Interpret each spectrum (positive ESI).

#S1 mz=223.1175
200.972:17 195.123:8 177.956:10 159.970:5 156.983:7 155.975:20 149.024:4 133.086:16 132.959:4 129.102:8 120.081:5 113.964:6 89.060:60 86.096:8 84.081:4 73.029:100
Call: Ion C9H19O6+, likely [M+H]+ of C9H18O6; structure open. Class: Carboxylic acids and derivatives. Confidence 0.92. Eluted at 54 s.
Structure candidates for C9H18O6 [M+H]+, most likely first: 62% 2-[2-[2-(2-hydroxyethoxy)ethoxy]ethoxy]ethyl formate, O=COCCOCCOCCOCCO; 38% not listed
Fragment ions: 73.029 C3H5O2+ (loss of C6H14O4); 89.060 C4H9O2+ (loss of C5H10O4); 133.086 C6H13O3+ (loss of C3H6O3); 195.123 C8H19O5+ (loss of CO)

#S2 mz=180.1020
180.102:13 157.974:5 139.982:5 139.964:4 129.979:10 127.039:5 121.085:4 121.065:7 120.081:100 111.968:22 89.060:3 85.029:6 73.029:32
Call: [M+H]+ of C10H13NO2: Methyl l-phenylalaninate, COC(=O)C(N)Cc1ccccc1. Class: Carboxylic acids and derivatives. Confidence 0.96. Eluted at 82 s.
Structure candidates for C10H13NO2 [M+H]+, most likely first: 96% Methyl l-phenylalaninate, COC(=O)C(N)Cc1ccccc1; 4% not listed
Fragment ions: 73.029 C3H5O2+ (loss of C7H9N); 85.029 C4H5O2+ (loss of C6H9N); 120.081 C8H10N+ phenylalanine immonium; 121.065 C8H9O+ (loss of C2H5NO); 180.102 C10H14NO2+ (precursor)

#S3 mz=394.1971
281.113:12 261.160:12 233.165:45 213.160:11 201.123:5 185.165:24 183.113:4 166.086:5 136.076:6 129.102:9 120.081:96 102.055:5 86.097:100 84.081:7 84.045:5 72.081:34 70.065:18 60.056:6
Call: Ion C19H28N3O6+, likely [M+H]+ of C19H27N3O6; structure open. Class: Carboxylic acids and derivatives. Confidence 0.97. Eluted at 107 s.
Structure candidates for C19H27N3O6 [M+H]+, most likely first: 51% Ile-Phe-Asp, CCC(C)C(N)C(=O)NC(Cc1ccccc1)C(=O)NC(CC(=O)O)C(=O)O; 9% Leu-Phe-Asp, CC(C)CC(N)C(=O)NC(Cc1ccccc1)C(=O)NC(CC(=O)O)C(=O)O; 40% not listed
Fragment ions: 70.065 C4H8N+; 72.081 C4H10N+; 84.045 C4H6NO+; 84.081 C5H10N+; 86.097 C5H12N+; 102.055 C4H8NO2+; 120.081 C8H10N+; 129.102 C6H13N2O+; 136.076 C8H10NO+; 166.086 C9H12NO2+; 183.113 C9H15N2O2+; 185.165 C10H21N2O+; 201.123 C9H17N2O3+ (loss of C10H11NO3); 213.160 C11H21N2O2+ (loss of C8H7NO4); 233.165 C14H21N2O+ (loss of C5H7NO5); 261.160 C15H21N2O2+ (loss of C4H7NO4); 281.113 C13H17N2O5+ (loss of C6H11NO)

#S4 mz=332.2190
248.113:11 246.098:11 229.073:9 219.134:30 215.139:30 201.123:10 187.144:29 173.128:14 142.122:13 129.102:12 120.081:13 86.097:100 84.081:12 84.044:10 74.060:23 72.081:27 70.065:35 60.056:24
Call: Ion C15H30N3O5+, likely [M+H]+ of C15H29N3O5; structure open. Confidence 0.93. Eluted at 102 s.
Structure candidates for C15H29N3O5 [M+H]+, most likely first: 13% Ile-Thr-Val, CCC(C)C(N)C(=O)NC(C(=O)NC(C(=O)O)C(C)C)C(C)O; 87% not listed
Fragment ions: 70.065 C4H8N+; 72.081 C4H10N+; 74.060 C3H8NO+; 84.044 C4H6NO+; 84.081 C5H10N+; 86.097 C5H12N+; 120.081 C8H10N+; 129.102 C6H13N2O+; 142.122 C8H16NO+ (loss of C7H14N2O4); 173.128 C8H17N2O2+ (loss of C7H13NO3); 187.144 C9H19N2O2+ (loss of C6H11NO3); 201.123 C9H17N2O3+ (loss of C6H13NO2); 215.139 C10H19N2O3+ (loss of C5H11NO2); 219.134 C9H19N2O4+ (loss of C6H11NO)

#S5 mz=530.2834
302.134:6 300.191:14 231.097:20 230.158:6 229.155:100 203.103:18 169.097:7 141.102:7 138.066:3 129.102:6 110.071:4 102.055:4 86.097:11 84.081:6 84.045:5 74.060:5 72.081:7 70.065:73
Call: Ion C23H40N5O9+, likely [M+H]+ of C23H39N5O9; structure open. Class: Polypeptides. Confidence 0.99. Eluted at 103 s.
Fragment ions: 70.065 C4H8N+; 72.081 C4H10N+; 74.060 C3H8NO+; 84.045 C4H6NO+; 84.081 C5H10N+; 86.097 C5H12N+; 102.055 C4H8NO2+; 129.102 C6H13N2O+; 141.102 C7H13N2O+; 169.097 C8H13N2O2+; 203.103 C8H15N2O4+; 229.155 C11H21N2O3+; 231.097 C9H15N2O5+; 300.191 C14H26N3O4+; 302.134 C12H20N3O6+

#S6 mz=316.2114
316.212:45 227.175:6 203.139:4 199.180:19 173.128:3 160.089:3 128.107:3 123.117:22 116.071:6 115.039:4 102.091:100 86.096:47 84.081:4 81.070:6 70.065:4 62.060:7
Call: Ion C16H30NO5+, likely [M+H]+ of C16H29NO5; structure open. Class: Fatty Acyls. Confidence 0.93. Eluted at 97 s.
Structure candidates for C16H29NO5 [M+H]+, most likely first: 10% COC(=O)CCC(=O)OCCN1C(C)(C)CC(O)CC1(C)C; 4% CC1(C)CC(OC(=O)CCCC(=O)O)CC(C)(C)N1CCO (in silico); 4% COC(=O)CCC(=O)OC1CC(C)(C)N(CCO)C(C)(C)C1 (in silico); 82% not listed
Fragment ions: 62.060 C2H8NO+; 81.070 C6H9+; 84.081 C5H10N+; 86.096 C5H12N+; 102.091 C5H12NO+; 116.071 C5H10NO2+; 123.117 C9H15+ (loss of C7H15NO5); 316.212 C16H30NO5+ (precursor)

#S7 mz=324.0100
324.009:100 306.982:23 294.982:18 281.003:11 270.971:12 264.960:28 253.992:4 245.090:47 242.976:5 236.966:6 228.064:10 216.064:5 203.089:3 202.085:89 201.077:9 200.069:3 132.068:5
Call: Ion C11H11BrN5O2+, likely [M+H]+ of C11H10BrN5O2; structure open. Class: Pyrroloazepines. Confidence 0.99. Eluted at 93 s.
Structure candidates for C11H10BrN5O2 [M+H]+, most likely first: 30% 10Z-Hymenialdisine, NC1=NC(=O)C(=C2CCNC(=O)c3[nH]c(Br)cc32)N1; 19% Nc1nc(O)c(C2=CCNC(=O)c3[nH]cc(Br)c32)[nH]1; 51% not listed
Fragment ions: 201.077 C10H9N4O+ (loss of CH2BrNO); 202.085 C10H10N4O+•; 228.064 C11H8N4O2+•; 236.966 C9H6BrN2O+ (loss of C2H5N3O); 242.976 C8H8BrN2O2+ (loss of C3H3N3); 245.090 C11H11N5O2+•; 253.992 C9H9BrN3O+ (loss of C2H2N2O); 264.960 C10H6BrN2O2+ (loss of CH5N3); 270.971 C7H6BrN5O2+•; 281.003 C10H10BrN4O+ (loss of HNCO); 294.982 C10H8BrN4O2+ (loss of CH3N); 306.982 C11H8BrN4O2+ (loss of NH3); 324.009 C11H11BrN5O2+ (precursor)

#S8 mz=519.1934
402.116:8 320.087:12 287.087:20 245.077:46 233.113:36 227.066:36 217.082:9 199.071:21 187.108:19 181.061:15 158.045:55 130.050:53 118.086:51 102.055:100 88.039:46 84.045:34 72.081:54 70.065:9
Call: Ion C20H31N4O12+, likely [M+H]+ of C20H30N4O12; structure open. Class: Carboxylic acids and derivatives. Confidence 0.97. Eluted at 86 s.
Structure candidates for C20H30N4O12 [M+H]+, most likely first: 17% CC(=O)NC(CC(=O)O)C(=O)NC(CCC(=O)O)C(=O)NC(CC(=O)O)C(=O)NC(C(=O)O)C(C)C (in silico); 5% CC(=O)NC(CC(=O)O)C(=O)NC(CCC(=O)O)C(=O)NC(C(=O)NC(CC(=O)O)C(=O)O)C(C)C; 4% CC(=O)N(C(=O)C(NC(=O)C(CCC(=O)O)NC(=O)C(N)CC(=O)O)C(C)C)C(CC(=O)O)C(=O)O; 74% not listed
Fragment ions: 70.065 C4H8N+; 72.081 C4H10N+; 84.045 C4H6NO+; 88.039 C3H6NO2+; 102.055 C4H8NO2+; 118.086 C5H12NO2+; 130.050 C5H8NO3+; 158.045 C6H8NO4+; 181.061 C8H9N2O3+; 187.108 C8H15N2O3+; 199.071 C8H11N2O4+; 217.082 C8H13N2O5+; 227.066 C9H11N2O5+; 233.113 C9H17N2O5+; 245.077 C9H13N2O6+; 287.087 C11H15N2O7+; 320.087 C16H16O7+•; 402.116 C15H20N3O10+ (loss of C5H11NO2)

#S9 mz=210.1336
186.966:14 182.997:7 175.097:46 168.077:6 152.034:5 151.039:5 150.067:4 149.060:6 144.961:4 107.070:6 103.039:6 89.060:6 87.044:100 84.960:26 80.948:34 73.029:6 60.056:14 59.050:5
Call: Ion C8H20NO5+, likely [M+NH4]+ of C8H16O5; structure open. Confidence 0.97. Eluted at 69 s.
Structure candidates for C8H16O5 [M+NH4]+, most likely first: 9% 2-[2-[2-(2-hydroxyethoxy)ethoxy]ethoxy]acetaldehyde, O=CCOCCOCCOCCO; 9% 2-(2-hydroxyethoxy)ethyl 4-hydroxybutanoate, O=C(CCCO)OCCOCCO; 82% not listed
Fragment ions: 59.050 C3H7O+ (loss of C5H13NO4); 73.029 C3H5O2+ (loss of C5H15NO3); 87.044 C4H7O2+ (loss of C4H13NO3); 89.060 C4H9O2+ (loss of C4H11NO3); 103.039 C4H7O3+ (loss of C4H13NO2); 107.070 C4H11O3+ (loss of C4H9NO2); 175.097 C8H15O4+ (loss of H2O + NH3)

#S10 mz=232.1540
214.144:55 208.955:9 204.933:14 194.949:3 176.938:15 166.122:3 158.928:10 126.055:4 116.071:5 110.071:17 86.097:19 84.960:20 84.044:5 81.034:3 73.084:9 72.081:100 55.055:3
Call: Ion formula C11H22NO4+; adduct and structure open. Class: Carboxylic acids and derivatives. Confidence 0.99. Eluted at 64 s.
Fragment ions: 72.081 C4H10N+ (loss of C7H12O4); 84.044 C4H6NO+ (loss of C7H16O3); 86.097 C5H12N+ (loss of C6H10O4); 116.071 C5H10NO2+ (loss of C6H12O2); 214.144 C11H20NO3+ (loss of H2O)

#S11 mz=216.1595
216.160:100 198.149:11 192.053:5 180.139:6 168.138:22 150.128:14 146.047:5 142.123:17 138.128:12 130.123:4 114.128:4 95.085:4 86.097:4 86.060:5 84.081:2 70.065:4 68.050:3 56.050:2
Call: Ion formula C11H22NO3+; adduct and structure open. Confidence 0.99. Eluted at 92 s.
Fragment ions: 56.050 C3H6N+ (loss of C8H16O3); 68.050 C4H6N+ (loss of C7H16O3); 70.065 C4H8N+ (loss of C7H14O3); 84.081 C5H10N+ (loss of C6H12O3); 86.060 C4H8NO+ (loss of C7H14O2); 86.097 C5H12N+ (loss of C6H10O3); 95.085 C7H11+ (loss of C4H11NO3); 114.128 C7H16N+ (loss of C4H6O3); 130.123 C7H16NO+ (loss of C4H6O2); 138.128 C9H16N+ (loss of C2H6O3); 142.123 C8H16NO+ (loss of C3H6O2); 150.128 C10H16N+ (loss of CH6O3); 168.138 C10H18NO+ (loss of CH4O2); 180.139 C11H18NO+ (loss of 2 H2O); 198.149 C11H20NO2+ (loss of H2O); 216.160 C11H22NO3+ (precursor)

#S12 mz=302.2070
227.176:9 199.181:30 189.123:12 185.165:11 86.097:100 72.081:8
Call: Ion C14H28N3O4+, likely [M+H]+ of C14H27N3O4; structure open. Confidence 0.98. Eluted at 76 s.
Fragment ions: 72.081 C4H10N+; 86.097 C5H12N+; 185.165 C10H21N2O+ (loss of C4H7NO3); 189.123 C8H17N2O3+ (loss of C6H11NO); 199.181 C11H23N2O+ (loss of C3H5NO3); 227.176 C12H23N2O2+ (loss of C2H5NO2)

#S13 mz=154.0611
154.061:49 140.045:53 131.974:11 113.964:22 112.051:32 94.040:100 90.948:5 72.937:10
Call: Ion C6H8N3O2+, likely [M+H]+ of C6H7N3O2; structure open. Class: Diazines. Confidence 0.99. Eluted at 59 s.
Structure candidates for C6H7N3O2 [M+H]+, most likely first: 35% methyl 2-aminopyrimidine-4-carboxylate, COC(=O)c1ccnc(N)n1; 13% Methyl 3-aminopyrazine-2-carboxylic acid, COC(=O)c1nccnc1N; 52% not listed
Fragment ions: 94.040 C4H4N3+ (loss of C2H4O2); 112.051 C4H6N3O+ (loss of C2H2O); 140.045 C5H6N3O2+ (loss of CH2); 154.061 C6H8N3O2+ (precursor)

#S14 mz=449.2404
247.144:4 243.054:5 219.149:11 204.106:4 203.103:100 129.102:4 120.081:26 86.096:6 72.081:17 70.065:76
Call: Ion C22H33N4O6+, likely [M+H]+ of C22H32N4O6; structure open. Class: Polypeptides. Confidence 0.99. Eluted at 99 s.
Structure candidates for C22H32N4O6 [M+H]+, most likely first: 21% CC(C)C(N)C(=O)NC(Cc1ccccc1)C(=O)N1CCCC1C(=O)NC(CO)C(=O)O (in silico); 79% not listed
Fragment ions: 70.065 C4H8N+; 72.081 C4H10N+; 86.096 C5H12N+; 120.081 C8H10N+; 203.103 C8H15N2O4+; 219.149 C13H19N2O+

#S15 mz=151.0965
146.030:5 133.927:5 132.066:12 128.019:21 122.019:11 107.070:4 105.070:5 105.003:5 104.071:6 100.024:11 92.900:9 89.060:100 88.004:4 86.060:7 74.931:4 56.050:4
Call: Ion C6H15O4+, likely [M+H]+ of C6H14O4; structure open. Class: Organooxygen compounds. Confidence 0.97. Eluted at 79 s.
Structure candidates for C6H14O4 [M+H]+, most likely first: 56% Triethylene glycol, OCCOCCOCCO; 44% not listed
Fragment ions: 89.060 C4H9O2+ (loss of C2H6O2)

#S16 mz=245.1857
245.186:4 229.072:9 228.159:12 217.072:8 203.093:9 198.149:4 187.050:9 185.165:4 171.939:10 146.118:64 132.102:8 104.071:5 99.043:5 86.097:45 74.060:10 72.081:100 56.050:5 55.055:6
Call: Ion C12H25N2O3+, likely [M+H]+ of C12H24N2O3; structure open. Class: Carboxylic acids and derivatives. Confidence 0.96. Eluted at 118 s.
Fragment ions: 55.055 C4H7+ (loss of C8H18N2O3); 56.050 C3H6N+ (loss of C9H19NO3); 72.081 C4H10N+ (loss of C8H15NO3); 74.060 C3H8NO+ (loss of C9H17NO2); 86.097 C5H12N+ (loss of C7H13NO3); 104.071 C4H10NO2+ (loss of C8H15NO); 132.102 C6H14NO2+ (loss of C6H11NO); 146.118 C7H16NO2+ (loss of C5H9NO); 185.165 C10H21N2O+ (loss of C2H4O2); 198.149 C11H20NO2+ (loss of CH5NO); 228.159 C12H22NO3+ (loss of NH3); 245.186 C12H25N2O3+ (precursor)

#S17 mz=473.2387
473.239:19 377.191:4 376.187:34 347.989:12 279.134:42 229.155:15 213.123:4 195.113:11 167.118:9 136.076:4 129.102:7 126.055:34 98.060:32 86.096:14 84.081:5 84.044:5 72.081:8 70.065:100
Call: Ion C24H33N4O6+, likely [M+H]+ of C24H32N4O6; structure open. Class: Polypeptides. Confidence 0.96. Eluted at 90 s.
Structure candidates for C24H32N4O6 [M+H]+, most likely first: 12% O=C(O)C(Cc1ccc(O)cc1)NC(=O)C1CCCN1C(=O)C1CCCN1C(=O)C1CCCN1 (in silico); 4% O=C(O)C1CCCN1C(=O)C(Cc1ccc(O)cc1)NC(=O)C1CCCN1C(=O)C1CCCN1 (in silico); 84% not listed
Fragment ions: 70.065 C4H8N+; 72.081 C4H10N+; 84.044 C4H6NO+; 84.081 C5H10N+; 86.096 C5H12N+; 98.060 C5H8NO+; 126.055 C6H8NO2+; 129.102 C6H13N2O+; 136.076 C8H10NO+; 167.118 C9H15N2O+; 195.113 C10H15N2O2+; 213.123 C10H17N2O3+; 229.155 C11H21N2O3+; 279.134 C14H19N2O4+ (loss of C10H14N2O2); 376.187 C19H26N3O5+ (loss of C5H7NO); 473.239 C24H33N4O6+ (precursor)

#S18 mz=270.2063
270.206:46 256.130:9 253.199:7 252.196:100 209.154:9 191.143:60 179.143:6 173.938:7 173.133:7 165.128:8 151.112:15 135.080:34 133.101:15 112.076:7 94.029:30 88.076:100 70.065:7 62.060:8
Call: Ion C15H28NO3+, likely [M+H]+ of C15H27NO3; structure open. Confidence 0.84. Eluted at 123 s.
Fragment ions: 62.060 C2H8NO+; 70.065 C4H8N+; 88.076 C4H10NO+ (loss of C11H18O2); 94.029 C5H4NO+ (loss of C10H24O2); 112.076 C6H10NO+ (loss of C9H18O2); 133.101 C10H13+ (loss of C5H15NO3); 135.080 C9H11O+ (loss of C6H17NO2); 151.112 C10H15O+ (loss of C5H13NO2); 165.128 C11H17O+ (loss of C4H11NO2); 173.133 C13H17+ (loss of C2H11NO3); 179.143 C12H19O+ (loss of C3H9NO2); 191.143 C13H19O+ (loss of C2H9NO2); 209.154 C13H21O2+ (loss of C2H7NO); 252.196 C15H26NO2+ (loss of H2O); 270.206 C15H28NO3+ (precursor)

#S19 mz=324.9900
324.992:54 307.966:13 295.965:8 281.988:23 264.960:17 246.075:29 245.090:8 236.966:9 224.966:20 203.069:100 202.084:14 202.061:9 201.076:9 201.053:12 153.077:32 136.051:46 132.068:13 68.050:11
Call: Ion C11H10BrN4O3+, likely [M+H]+ of C11H9BrN4O3; structure open. Confidence 0.94. Eluted at 116 s.
Structure candidates for C11H9BrN4O3 [M+H]+, most likely first: 11% O=C1NC(=O)C(=C2CCNC(=O)c3[nH]cc(Br)c32)N1; 5% O=C1N=C(C2CCNC(=O)c3[nH]c(Br)cc32)C(=O)N1 (in silico); 84% not listed
Fragment ions: 68.050 C4H6N+; 132.068 C8H8N2+•; 136.051 C6H6N3O+ (loss of C5H4BrNO2); 201.053 C10H7N3O2+•; 201.076 C10H9N4O+ (loss of CHBrO2); 202.061 C10H8N3O2+ (loss of CH2BrNO); 202.084 C10H10N4O+•; 203.069 C10H9N3O2+•; 224.966 C8H6BrN2O+ (loss of C3H4N2O2); 236.966 C9H6BrN2O+ (loss of C2H4N2O2); 246.075 C11H10N4O3+•; 264.960 C10H6BrN2O2+ (loss of CH4N2O); 281.988 C10H9BrN3O2+ (loss of HNCO); 295.965 C10H7BrN3O3+ (loss of CH3N); 307.966 C11H7BrN3O3+ (loss of NH3); 324.992 C11H10BrN4O3+ (precursor)

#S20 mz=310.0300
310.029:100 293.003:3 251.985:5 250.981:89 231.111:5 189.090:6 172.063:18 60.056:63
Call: Ion C11H13BrN5O+, likely [M+H]+ of C11H12BrN5O; structure open. Confidence 0.98. Eluted at 89 s.
Structure candidates for C11H12BrN5O [M+H]+, most likely first: 26% Monobromoisophakellin, NC1=NC23CCCN2C(=O)c2[nH]cc(Br)c2C3N1; 4% monobromophakellin, NC1=NC23CCCN2C(=O)c2cc(Br)cn2C3N1; 70% not listed
Fragment ions: 172.063 C10H8N2O+•; 250.981 C10H8BrN2O+ (loss of CH5N3); 310.029 C11H13BrN5O+ (precursor)

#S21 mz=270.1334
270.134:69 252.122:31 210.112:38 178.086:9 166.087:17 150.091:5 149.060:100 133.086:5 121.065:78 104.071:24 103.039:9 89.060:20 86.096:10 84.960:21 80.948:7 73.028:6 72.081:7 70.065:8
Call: Ion C13H20NO5+, likely [M+H]+ of C13H19NO5; structure open. Class: Carboxylic acids and derivatives. Confidence 0.96. Eluted at 61 s.
Structure candidates for C13H19NO5 [M+H]+, most likely first: 14% COC(=O)C(NCC(O)C(O)CO)c1ccccc1 (in silico); 4% O=C(O)C(Cc1ccccc1)NCC(O)C(O)CO; 82% not listed
Fragment ions: 70.065 C4H8N+; 72.081 C4H10N+ (loss of C9H10O5); 73.028 C3H5O2+ (loss of C10H15NO3); 86.096 C5H12N+ (loss of C8H8O5); 89.060 C4H9O2+ (loss of C9H11NO3); 103.039 C4H7O3+ (loss of C9H13NO2); 104.071 C4H10NO2+ (loss of C9H10O3); 121.065 C8H9O+ (loss of C5H11NO4); 133.086 C6H13O3+ (loss of C7H7NO2); 149.060 C9H9O2+ (loss of C4H11NO3); 150.091 C9H12NO+ (loss of C4H8O4); 166.087 C9H12NO2+ (loss of C4H8O3); 178.086 C10H12NO2+ (loss of C3H8O3); 210.112 C11H16NO3+ (loss of C2H4O2); 252.122 C13H18NO4+ (loss of H2O); 270.134 C13H20NO5+ (precursor)

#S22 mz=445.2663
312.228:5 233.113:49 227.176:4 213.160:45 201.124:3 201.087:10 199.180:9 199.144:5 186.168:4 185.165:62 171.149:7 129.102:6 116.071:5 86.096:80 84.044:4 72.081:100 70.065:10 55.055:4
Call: Ion C20H37N4O7+, likely [M+H]+ of C20H36N4O7; structure open. Confidence 0.99. Eluted at 101 s.
Structure candidates for C20H36N4O7 [M+H]+, most likely first: 9% CC(C)CC(N)C(=O)NC(C(=O)NC(C(=O)NC(CC(=O)O)C(=O)O)C(C)C)C(C)C (in silico); 4% CC(C)CC(NC(=O)C(N)C(C)C)C(=O)NC(C(=O)NC(CC(=O)O)C(=O)O)C(C)C (in silico); 87% not listed
Fragment ions: 70.065 C4H8N+; 72.081 C4H10N+; 86.096 C5H12N+; 116.071 C5H10NO2+; 129.102 C6H13N2O+; 171.149 C9H19N2O+; 185.165 C10H21N2O+; 199.144 C10H19N2O2+; 199.180 C11H23N2O+; 201.087 C8H13N2O4+; 213.160 C11H21N2O2+; 233.113 C9H17N2O5+; 312.228 C16H30N3O3+ (loss of C4H7NO4)

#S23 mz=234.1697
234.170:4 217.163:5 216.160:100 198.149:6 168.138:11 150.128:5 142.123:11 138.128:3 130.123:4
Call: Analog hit: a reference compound | CCC=CCCCNC(C=O)C(O)C(O)C(O)CO | [M+H]+ | delta -42.0106 | -C2H2O. Formula C11H23NO4, [M+H]+. The link is tentative. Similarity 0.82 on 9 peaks. Eluted at 94 s.
Fragment ions: 138.128 C9H16N+ (loss of C2H8O4); 150.128 C10H16N+ (loss of CH8O4); 168.138 C10H18NO+ (loss of CH6O3); 198.149 C11H20NO2+ (loss of 2 H2O); 216.160 C11H22NO3+ (loss of H2O); 234.170 C11H24NO4+ (precursor)

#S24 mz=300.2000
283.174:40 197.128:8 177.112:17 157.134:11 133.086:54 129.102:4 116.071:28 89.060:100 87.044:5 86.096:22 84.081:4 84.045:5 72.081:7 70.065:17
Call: Ion formula C12H30NO7+; adduct and structure open. Class: Organooxygen compounds. Confidence 1.00. Eluted at 82 s.
Fragment ions: 87.044 C4H7O2+; 89.060 C4H9O2+; 133.086 C6H13O3+ (loss of C6H17NO4); 283.174 C12H27O7+ (loss of NH3)

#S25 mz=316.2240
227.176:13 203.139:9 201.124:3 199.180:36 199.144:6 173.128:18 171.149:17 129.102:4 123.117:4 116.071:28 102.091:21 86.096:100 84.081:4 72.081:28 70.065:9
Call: Ion C15H30N3O4+, likely [M+H]+ of C15H29N3O4; structure open. Confidence 0.95. Eluted at 89 s.
Fragment ions: 70.065 C4H8N+; 72.081 C4H10N+; 84.081 C5H10N+; 86.096 C5H12N+; 102.091 C5H12NO+; 116.071 C5H10NO2+; 123.117 C9H15+ (loss of C6H15N3O4); 171.149 C9H19N2O+ (loss of C6H11NO3); 173.128 C8H17N2O2+ (loss of C7H13NO2); 199.144 C10H19N2O2+ (loss of C5H11NO2); 199.180 C11H23N2O+ (loss of C4H7NO3); 203.139 C9H19N2O3+ (loss of C6H11NO); 227.176 C12H23N2O2+ (loss of C3H7NO2)

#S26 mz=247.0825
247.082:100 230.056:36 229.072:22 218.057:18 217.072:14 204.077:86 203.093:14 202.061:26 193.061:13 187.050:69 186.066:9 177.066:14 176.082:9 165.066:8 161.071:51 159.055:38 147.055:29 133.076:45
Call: Ion formula C11H11N4O3+; adduct and structure open. Confidence 1.00. Eluted at 77 s.
Fragment ions: 133.076 C8H9N2+ (loss of C3H2N2O3); 147.055 C8H7N2O+ (loss of C3H4N2O2); 159.055 C9H7N2O+ (loss of C2H4N2O2); 161.071 C9H9N2O+ (loss of C2H2N2O2); 165.066 C8H9N2O2+ (loss of C3H2N2O); 176.082 C9H10N3O+ (loss of C2HNO2); 177.066 C9H9N2O2+ (loss of C2H2N2O); 186.066 C10H8N3O+ (loss of CH3NO2); 187.050 C10H7N2O2+ (loss of CH4N2O); 193.061 C9H9N2O3+ (loss of C2H2N2); 202.061 C10H8N3O2+ (loss of CH3NO); 203.093 C10H11N4O+ (loss of CO2); 204.077 C10H10N3O2+ (loss of HNCO); 217.072 C10H9N4O2+ (loss of CH2O); 218.057 C10H8N3O3+ (loss of CH3N); 229.072 C11H9N4O2+ (loss of H2O); 230.056 C11H8N3O3+ (loss of NH3); 247.082 C11H11N4O3+ (precursor)

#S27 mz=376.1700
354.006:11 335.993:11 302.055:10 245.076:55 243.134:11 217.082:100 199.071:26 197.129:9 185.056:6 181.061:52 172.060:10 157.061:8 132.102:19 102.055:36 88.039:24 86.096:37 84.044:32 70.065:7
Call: Ion C15H26N3O8+, likely [M+H]+ of C15H25N3O8; structure open. Class: Polypeptides. Confidence 0.97. Eluted at 51 s.
Structure candidates for C15H25N3O8 [M+H]+, most likely first: 10% Asp-Glu-Leu, CC(C)CC(NC(=O)C(CCC(=O)O)NC(=O)C(N)CC(=O)O)C(=O)O; 7% Asp-Glu-Ile, CCC(C)C(NC(=O)C(CCC(=O)O)NC(=O)C(N)CC(=O)O)C(=O)O; 4% Glu-Asp-Ile, CCC(C)C(NC(=O)C(CC(=O)O)NC(=O)C(N)CCC(=O)O)C(=O)O; 79% not listed
Fragment ions: 70.065 C4H8N+; 84.044 C4H6NO+; 86.096 C5H12N+; 88.039 C3H6NO2+; 102.055 C4H8NO2+; 132.102 C6H14NO2+; 157.061 C6H9N2O3+; 172.060 C7H10NO4+; 181.061 C8H9N2O3+ (loss of C7H17NO5); 185.056 C7H9N2O4+ (loss of C8H17NO4); 197.129 C10H17N2O2+ (loss of C5H9NO6); 199.071 C8H11N2O4+ (loss of C7H15NO4); 217.082 C8H13N2O5+ (loss of C7H13NO3); 243.134 C11H19N2O4+ (loss of C4H7NO4); 245.076 C9H13N2O6+ (loss of C6H13NO2)

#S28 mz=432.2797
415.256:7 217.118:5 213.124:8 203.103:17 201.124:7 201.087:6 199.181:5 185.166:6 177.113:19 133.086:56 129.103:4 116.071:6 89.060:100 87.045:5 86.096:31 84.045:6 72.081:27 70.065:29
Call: Ion formula C18H42NO10+; adduct and structure open. Class: Organooxygen compounds. Confidence 1.00. Eluted at 68 s.
Fragment ions: 87.045 C4H7O2+; 89.060 C4H9O2+; 133.086 C6H13O3+; 177.113 C8H17O4+

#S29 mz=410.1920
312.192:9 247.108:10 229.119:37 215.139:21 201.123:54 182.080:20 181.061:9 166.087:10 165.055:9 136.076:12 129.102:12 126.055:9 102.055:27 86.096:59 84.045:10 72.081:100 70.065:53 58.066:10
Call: Ion C19H28N3O7+, likely [M+H]+ of C19H27N3O7; structure open. Class: Polypeptides. Confidence 0.95. Eluted at 81 s.
Structure candidates for C19H27N3O7 [M+H]+, most likely first: 48% Val-Glu-Tyr, CC(C)C(N)C(=O)NC(CCC(=O)O)C(=O)NC(Cc1ccc(O)cc1)C(=O)O; 8% Glu-Val-Tyr, CC(C)C(NC(=O)C(N)CCC(=O)O)C(=O)NC(Cc1ccc(O)cc1)C(=O)O; 44% not listed
Fragment ions: 58.066 C3H8N+; 70.065 C4H8N+; 72.081 C4H10N+; 84.045 C4H6NO+; 86.096 C5H12N+; 102.055 C4H8NO2+; 126.055 C6H8NO2+; 129.102 C6H13N2O+; 136.076 C8H10NO+; 165.055 C9H9O3+; 166.087 C9H12NO2+; 181.061 C8H9N2O3+; 182.080 C9H12NO3+; 201.123 C9H17N2O3+; 215.139 C10H19N2O3+ (loss of C9H9NO4); 229.119 C10H17N2O4+ (loss of C9H11NO3); 247.108 C13H15N2O3+ (loss of C6H13NO4); 312.192 C15H26N3O4+ (loss of C4H2O3)

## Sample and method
Source given for the study: environmental samples
MS platform: Q Exactive
Preparation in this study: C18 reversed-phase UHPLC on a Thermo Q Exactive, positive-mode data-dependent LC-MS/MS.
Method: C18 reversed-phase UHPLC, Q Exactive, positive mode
Study: EMP 500 Metabolomics
Tags: EMP500, Earth Microbiome Project, Metabolomics
